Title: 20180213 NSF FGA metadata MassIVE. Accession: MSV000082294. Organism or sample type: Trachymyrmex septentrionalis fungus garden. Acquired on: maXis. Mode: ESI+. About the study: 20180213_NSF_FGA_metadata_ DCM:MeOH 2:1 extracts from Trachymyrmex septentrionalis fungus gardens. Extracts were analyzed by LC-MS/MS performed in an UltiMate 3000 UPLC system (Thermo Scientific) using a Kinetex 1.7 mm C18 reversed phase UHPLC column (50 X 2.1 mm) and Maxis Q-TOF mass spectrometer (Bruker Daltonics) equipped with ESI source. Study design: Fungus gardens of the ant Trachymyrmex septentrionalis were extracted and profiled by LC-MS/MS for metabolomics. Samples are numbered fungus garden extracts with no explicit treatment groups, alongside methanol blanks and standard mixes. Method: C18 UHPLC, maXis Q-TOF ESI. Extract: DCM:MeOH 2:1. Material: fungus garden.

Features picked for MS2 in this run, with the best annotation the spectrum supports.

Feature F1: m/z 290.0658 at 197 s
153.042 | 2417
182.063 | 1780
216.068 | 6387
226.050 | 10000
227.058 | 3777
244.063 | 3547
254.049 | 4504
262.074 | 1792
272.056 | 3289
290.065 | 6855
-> Ion C14H12NO6+, likely [M+H]+ of C14H11NO6; structure open. Estimated probability 0.95.
Possible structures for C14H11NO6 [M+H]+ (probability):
3-(5-carboxy-2-hydroxyanilino)-4-hydroxybenzoic acid, O=C(O)c1ccc(O)c(Nc2cc(C(=O)O)ccc2O)c1 0.36
other 0.64
Peaks:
226.050 C13H8NO3+ loss of CH2O2 + H2O
272.056 C14H10NO5+ loss of H2O
290.065 C14H12NO6+ (precursor)

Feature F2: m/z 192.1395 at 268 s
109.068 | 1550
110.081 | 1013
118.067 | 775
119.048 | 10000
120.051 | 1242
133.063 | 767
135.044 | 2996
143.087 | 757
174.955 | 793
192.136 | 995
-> Composition C12H18NO+; not identified further. Likely class: Benzene and substituted derivatives. Estimated probability 1.00.
Peaks:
119.048 C8H7O+ loss of C4H11N
133.063 C9H9O+ loss of C3H9N
192.136 C12H18NO+ (precursor)

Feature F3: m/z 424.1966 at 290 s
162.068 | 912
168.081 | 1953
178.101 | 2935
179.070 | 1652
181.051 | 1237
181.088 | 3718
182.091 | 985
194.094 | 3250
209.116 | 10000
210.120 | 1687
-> Tentative composition C21H30NO8+. Estimated probability 0.57.
Peaks:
168.081 C12H10N+
179.070 C10H11O3+
209.116 C12H17O3+

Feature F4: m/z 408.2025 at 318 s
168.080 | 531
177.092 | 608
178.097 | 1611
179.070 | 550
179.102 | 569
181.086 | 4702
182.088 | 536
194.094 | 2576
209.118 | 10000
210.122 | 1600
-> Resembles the [M+NH4]+ spectrum of 3-methoxy-4-[1-(3,4,5-trimethoxyphenyl)propan-2-yloxy]benzaldehyde (COc1cc(C=O)ccc1OC(C)Cc1cc(OC)c(OC)c(OC)c1, m/z 378.1911); the precursor differs by +CH2O. That gives C21H26O7 ([M+NH4]+). The formula is firmer than the structure.
Peaks:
168.080 C12H10N+
179.070 C10H11O3+
181.086 C10H13O3+
209.118 C12H17O3+

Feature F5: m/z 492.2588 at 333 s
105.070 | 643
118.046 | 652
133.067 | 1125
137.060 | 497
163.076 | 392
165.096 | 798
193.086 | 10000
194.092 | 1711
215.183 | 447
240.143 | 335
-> Composition C26H38NO8+; not identified further. Estimated probability 0.98.
Peaks:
105.070 C8H9+
137.060 C8H9O2+
193.086 C11H13O3+

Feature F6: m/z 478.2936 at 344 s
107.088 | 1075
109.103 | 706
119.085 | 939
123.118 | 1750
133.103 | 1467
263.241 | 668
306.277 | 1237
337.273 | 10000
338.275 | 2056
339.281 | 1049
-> Fragments are those of a lysophosphatidylethanolamine. Mass fits LPE 18:2, C23H44NO7P, as [M+H]+. The chain is known only by its carbons and double bonds.
Peaks:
119.085 C9H11+
306.277 C20H36NO+
337.273 C21H37O3+

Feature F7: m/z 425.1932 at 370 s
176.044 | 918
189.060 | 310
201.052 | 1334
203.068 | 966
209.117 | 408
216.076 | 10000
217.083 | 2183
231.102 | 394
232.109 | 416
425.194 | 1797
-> Ion C23H30NaO6+, likely [M+Na]+ of C23H30O6; structure open. Likely class: Benzene and substituted derivatives. Estimated probability 0.94.
Possible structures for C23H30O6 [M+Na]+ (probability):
C=CCc1cc(OC)c(OC(C)Cc2cc(OC)c(OC)c(OC)c2)c(OC)c1 0.48
C=CCc1cc(OC)c(OC(C)C(OCC)c2ccc(O)c(OC)c2)c(OC)c1 0.09
other 0.43
Peaks:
201.052 C10H10NaO3+
209.117 C12H17O3+
217.083 C11H14NaO3+
425.194 C23H30NaO6+ (precursor)

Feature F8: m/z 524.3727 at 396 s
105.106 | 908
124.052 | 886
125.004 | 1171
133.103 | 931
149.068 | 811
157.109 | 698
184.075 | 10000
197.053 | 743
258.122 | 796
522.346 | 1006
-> lysophosphatidylcholine; LPC 18:0; C26H54NO7P; [M+H]+. Branching and the place of the chain on the backbone are not determined.
Peaks:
184.075 C12H10NO+

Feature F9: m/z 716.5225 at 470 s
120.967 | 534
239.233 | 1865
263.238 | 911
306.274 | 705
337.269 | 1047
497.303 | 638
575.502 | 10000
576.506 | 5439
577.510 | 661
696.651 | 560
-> Composition C39H75NO8P+; not identified further. Likely class: Glycerophospholipids. Estimated probability 1.00.
Peaks:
120.967 C2H2O4P+
263.238 C18H31O+
575.502 C37H67O4+
576.506 C33H71NO4P+

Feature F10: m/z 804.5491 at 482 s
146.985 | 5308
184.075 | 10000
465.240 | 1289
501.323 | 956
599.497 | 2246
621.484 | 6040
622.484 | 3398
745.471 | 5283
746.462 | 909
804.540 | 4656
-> Composition C44H80NNaO8P+; not identified further. Likely class: Glycerophospholipids. Estimated probability 0.98.
Peaks:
146.985 C4H4O4P+
184.075 C12H10NO+
745.471 C41H71NaO8P+ loss of C3H9N
804.540 C44H80NNaO8P+ (precursor)

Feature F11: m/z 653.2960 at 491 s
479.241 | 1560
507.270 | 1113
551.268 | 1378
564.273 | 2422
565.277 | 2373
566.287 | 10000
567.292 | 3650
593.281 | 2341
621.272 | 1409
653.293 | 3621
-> Ion C37H41N4O7+, likely [M+H]+ of C37H40N4O7; structure open. Likely class: Tetrapyrroles and derivatives. Estimated probability 0.93.
Possible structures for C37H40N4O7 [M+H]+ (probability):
C=Cc1c(C)c2cc3nc(c4c5nc(cc6[nH]c(cc1[nH]2)c(C)c6CC)C(C)=C5C(=O)OC4(OC)C(=O)OC)C(CCC(=O)OC)C3C 0.15
C=Cc1c(C)c2cc3nc(c(C(=O)C(=O)OC)c4nc(cc5[nH]c(cc1[nH]2)c(C)c5CC)C(C)=C4C(=O)OC)C(CCC(=O)OC)C3C (in silico) 0.05
other 0.80
Peaks:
551.268 C33H35N4O4+
565.277 C34H37N4O4+ loss of C3H4O3
621.272 C36H37N4O6+ loss of CH4O
653.293 C37H41N4O7+ (precursor)

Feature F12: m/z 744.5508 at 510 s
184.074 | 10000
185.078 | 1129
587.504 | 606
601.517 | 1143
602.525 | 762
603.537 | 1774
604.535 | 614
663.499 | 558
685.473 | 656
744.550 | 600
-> Composition C41H79NO8P+; not identified further. Likely class: Glycerophospholipids. Estimated probability 0.96.
Peaks:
587.504 C38H67O4+
601.517 C39H69O4+
602.525 C35H73NO4P+
603.537 C39H71O4+
663.499 C36H72O8P+ loss of C5H7N
685.473 C38H70O8P+ loss of C3H9N
744.550 C41H79NO8P+ (precursor)

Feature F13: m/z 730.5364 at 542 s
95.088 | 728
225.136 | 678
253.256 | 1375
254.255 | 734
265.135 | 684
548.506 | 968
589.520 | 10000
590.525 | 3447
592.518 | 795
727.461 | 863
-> phosphatidylethanolamine; PE 35:2; C40H76NO8P; [M+H]+.
Peaks:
589.520 C38H69O4+

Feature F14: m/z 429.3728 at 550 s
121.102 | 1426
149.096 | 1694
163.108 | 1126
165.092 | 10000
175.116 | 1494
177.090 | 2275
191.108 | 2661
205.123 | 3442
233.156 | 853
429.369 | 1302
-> Composition C29H49O2+; not identified further. Likely class: Prenol lipids. Estimated probability 0.98.
Possible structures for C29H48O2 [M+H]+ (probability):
Cc1c(C)c2c(c(C)c1O)CCC(C)(C=CCC(C)CCCC(C)CCCC(C)C)O2 0.26
other 0.74
Peaks:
121.102 C9H13+
149.096 C10H13O+
165.092 C10H13O2+
177.090 C11H13O2+
191.108 C12H15O2+
205.123 C13H17O2+
429.369 C29H49O2+ (precursor)

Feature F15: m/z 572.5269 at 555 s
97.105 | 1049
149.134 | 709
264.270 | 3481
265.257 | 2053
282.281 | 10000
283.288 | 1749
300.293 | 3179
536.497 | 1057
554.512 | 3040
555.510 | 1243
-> Ion C34H70NO5+, likely [M+H]+ of C34H69NO5; structure open. Estimated probability 0.95.
Peaks:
264.270 C18H34N+
282.281 C18H36NO+
554.512 C34H68NO4+ loss of H2O
